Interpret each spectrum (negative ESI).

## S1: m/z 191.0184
strong (>30%): 111.009 [C5H3O3- (CH4O4 lost)]
medium (5-30%): 85.029 [C4H5O2- (C2H2O5 lost)] 87.009 [C3H3O3- (C3H4O4 lost)]
weak (<5%): 67.020 [C4H3O- (C2H4O6 lost)] 86.036 88.010 96.958 113.010 129.016 150.090
Call: [M-H]-, C6H8O7, O=C(O)CC(O)(CC(=O)O)C(=O)O, Citric acid [level 2]. Belongs to Carboxylic acids and derivatives. tR 63 s. CE 15.

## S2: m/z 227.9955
strong (>30%): 148.040 [C8H6NO2- (SO3 lost)]
medium (5-30%): 120.045 [C7H6NO- (CO4S lost)] 149.043 227.993
weak (<5%): 79.957 121.049 146.026 147.030 148.097 149.058
Call: C8H6NO5S-; most likely C8H7NO5S as [M-H]-. No structure assigned. Estimated probability 0.99. tR 64 s. CE 15.
Chance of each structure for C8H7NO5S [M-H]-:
  (2-oxo-1,3-dihydroindol-5-yl) hydrogen sulfate, O=C1Cc2cc(OS(=O)(=O)O)ccc2N1, p=0.22
  (5-hydroxy-1H-indol-6-yl) hydrogen sulfate, O=S(=O)(O)Oc1cc2[nH]ccc2cc1O, p=0.07
  O=C1Cc2ccc(OS(=O)(=O)O)cc2N1 (in silico), p=0.04
  none of these, p=0.67

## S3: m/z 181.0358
strong (>30%): 108.046 138.056 181.035 [precursor]
medium (5-30%): 79.018 83.024 [C3H3N2O- (C3H2N2O2 lost)] 92.052 106.030 120.045 122.026 138.031 [C5H4N3O2- (HNCO lost)]
Call: The ion is C6H5N4O3-. Estimated probability 1.00. tR 95 s. CE 15.

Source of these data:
Instrument: Waters SYNAPT G2-S
